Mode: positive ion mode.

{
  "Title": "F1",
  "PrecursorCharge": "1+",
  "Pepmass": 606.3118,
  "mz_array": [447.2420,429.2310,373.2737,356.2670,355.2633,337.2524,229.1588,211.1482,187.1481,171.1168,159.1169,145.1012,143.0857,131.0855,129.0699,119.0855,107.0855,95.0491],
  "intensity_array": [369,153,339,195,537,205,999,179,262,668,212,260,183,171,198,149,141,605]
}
Likely formula C28H44O13 ([M+NH4]+, ion C28H48NO13+). Eluted at 5.3 min.
Annotated peaks: 95.0491 C6H7O+; 107.0855 C8H11+; 119.0855 C9H11+; 129.0699 C10H9+; 131.0855 C10H11+; 143.0857 C11H11+; 145.1012 C11H13+; 159.1169 C12H15+; 171.1168 C13H15+; 187.1481 C14H19+; 211.1482 C16H19+; 229.1588 C16H21O+; 373.2737 C24H37O3+; 447.2420 C18H39O12+

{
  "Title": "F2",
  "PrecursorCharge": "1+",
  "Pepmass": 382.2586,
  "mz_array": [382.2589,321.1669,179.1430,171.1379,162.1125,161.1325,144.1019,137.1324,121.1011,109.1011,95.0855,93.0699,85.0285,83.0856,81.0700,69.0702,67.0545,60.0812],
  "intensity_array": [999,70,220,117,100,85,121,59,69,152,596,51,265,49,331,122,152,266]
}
[M+H]+ of CAR 14:3;O, C21H35NO5 (rule-based lipid annotation). Eluted at 5.3 min.
Annotated peaks: 60.0812 C3H10N+; 67.0545 C5H7+; 69.0702 C5H9+; 81.0700 C6H9+; 83.0856 C6H11+; 85.0285 C4H5O2+; 93.0699 C7H9+; 95.0855 C7H11+; 109.1011 C8H13+; 121.1011 C9H13+; 137.1324 C10H17+; 144.1019 C7H14NO2+; 161.1325 C12H17+; 162.1125 C7H16NO3+; 171.1379 C10H19O2+; 179.1430 C12H19O+; 382.2589 precursor

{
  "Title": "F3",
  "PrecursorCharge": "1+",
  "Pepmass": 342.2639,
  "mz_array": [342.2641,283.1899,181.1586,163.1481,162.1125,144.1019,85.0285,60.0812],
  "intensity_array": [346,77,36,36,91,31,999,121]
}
Fragments are those of a acylcarnitine. Mass fits CAR 12:1, C19H35NO4, as [M+H]+. Eluted at 5.4 min.
Annotated peaks: 60.0812 C3H10N+; 85.0285 C4H5O2+; 162.1125 C7H16NO3+; 283.1899 C16H27O4+; 342.2641 precursor

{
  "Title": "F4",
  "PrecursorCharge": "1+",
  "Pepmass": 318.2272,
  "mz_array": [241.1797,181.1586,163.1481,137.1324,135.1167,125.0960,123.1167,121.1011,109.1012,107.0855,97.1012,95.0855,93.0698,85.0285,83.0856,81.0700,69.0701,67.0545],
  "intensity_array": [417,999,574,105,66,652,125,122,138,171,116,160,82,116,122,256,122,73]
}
Likely formula C16H28O5 ([M+NH4]+, ion C16H32NO5+). Eluted at 5.3 min.
Annotated peaks: 67.0545 C5H7+; 69.0701 C5H9+; 81.0700 C6H9+; 83.0856 C6H11+; 85.0285 C4H5O2+; 93.0698 C7H9+; 95.0855 C7H11+; 97.1012 C7H13+; 107.0855 C8H11+; 109.1012 C8H13+; 121.1011 C9H13+; 123.1167 C9H15+; 125.0960 C8H13O+; 135.1167 C10H15+; 137.1324 C10H17+; 163.1481 C12H19+; 181.1586 C12H21O+; 241.1797 C14H25O3+

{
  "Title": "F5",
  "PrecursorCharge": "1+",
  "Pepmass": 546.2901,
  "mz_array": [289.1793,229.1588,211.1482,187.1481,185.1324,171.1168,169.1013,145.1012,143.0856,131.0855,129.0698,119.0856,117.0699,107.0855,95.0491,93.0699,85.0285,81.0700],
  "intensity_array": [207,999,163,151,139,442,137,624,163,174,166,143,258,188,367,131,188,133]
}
Likely formula C26H40O11 ([M+NH4]+, ion C26H44NO11+). Eluted at 5.3 min.
Annotated peaks: 81.0700 C6H9+; 85.0285 C4H5O2+; 93.0699 C7H9+; 95.0491 C6H7O+; 107.0855 C8H11+; 117.0699 C9H9+; 119.0856 C9H11+; 129.0698 C10H9+; 131.0855 C10H11+; 143.0856 C11H11+; 145.1012 C11H13+; 169.1013 C13H13+; 171.1168 C13H15+; 185.1324 C14H17+; 187.1481 C14H19+; 211.1482 C16H19+; 229.1588 C16H21O+; 289.1793 C18H25O3+

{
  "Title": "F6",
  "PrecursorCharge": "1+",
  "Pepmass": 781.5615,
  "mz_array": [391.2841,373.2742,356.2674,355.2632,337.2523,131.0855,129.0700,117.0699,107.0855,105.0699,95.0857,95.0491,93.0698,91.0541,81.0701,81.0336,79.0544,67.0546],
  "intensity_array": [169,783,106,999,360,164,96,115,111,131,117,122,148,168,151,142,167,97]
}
Ion formula C48H77O8+; adduct and structure open. Eluted at 5.4 min.
Annotated peaks: 67.0546 C5H7+; 79.0544 C6H7+; 81.0336 C5H5O+; 81.0701 C6H9+; 91.0541 C7H7+; 93.0698 C7H9+; 95.0491 C6H7O+; 95.0857 C7H11+; 105.0699 C8H9+; 107.0855 C8H11+; 117.0699 C9H9+; 129.0700 C10H9+; 131.0855 C10H11+; 337.2523 C24H33O+; 355.2632 C24H35O2+; 373.2742 C24H37O3+; 391.2841 C24H39O4+

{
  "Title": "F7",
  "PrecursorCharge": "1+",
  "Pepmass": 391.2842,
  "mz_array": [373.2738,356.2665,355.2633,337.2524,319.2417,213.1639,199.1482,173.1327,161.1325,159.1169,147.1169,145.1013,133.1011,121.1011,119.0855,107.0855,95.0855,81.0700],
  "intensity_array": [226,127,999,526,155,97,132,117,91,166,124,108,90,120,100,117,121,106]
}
Ion formula C24H39O4+; adduct and structure open. Likely class: Steroids and steroid derivatives. Eluted at 5.3 min.
Annotated peaks: 81.0700 C6H9+; 95.0855 C7H11+; 107.0855 C8H11+; 119.0855 C9H11+; 121.1011 C9H13+; 145.1013 C11H13+; 147.1169 C11H15+; 159.1169 C12H15+; 161.1325 C12H17+; 173.1327 C13H17+; 199.1482 C15H19+; 213.1639 C16H21+; 319.2417 C24H31+; 337.2524 C24H33O+; 355.2633 C24H35O2+; 373.2738 C24H37O3+

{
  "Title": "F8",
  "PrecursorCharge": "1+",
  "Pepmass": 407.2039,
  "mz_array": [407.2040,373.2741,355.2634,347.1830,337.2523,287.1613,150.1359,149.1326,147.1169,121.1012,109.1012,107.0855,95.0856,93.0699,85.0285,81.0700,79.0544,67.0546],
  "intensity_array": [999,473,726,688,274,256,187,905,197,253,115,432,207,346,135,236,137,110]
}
Likely formula C20H32O7 ([M+Na]+, ion C20H32NaO7+). Eluted at 5.3 min.
Annotated peaks: 67.0546 C5H7+; 79.0544 C6H7+; 81.0700 C6H9+; 85.0285 C4H5O2+; 93.0699 C7H9+; 95.0856 C7H11+; 107.0855 C8H11+; 109.1012 C8H13+; 121.1012 C9H13+; 147.1169 C11H15+; 149.1326 C11H17+; 287.1613 C16H24NaO3+; 347.1830 C18H28NaO5+; 407.2040 precursor

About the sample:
Organism or sample type: Homo sapiens
Instrument: Q Exactive
Study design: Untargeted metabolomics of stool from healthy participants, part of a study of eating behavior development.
This injection: extract: ethanol-water (9:1); clinical group: healthy; method: C18 RP-UHPLC, Q Exactive, positive mode; material: stool
Study: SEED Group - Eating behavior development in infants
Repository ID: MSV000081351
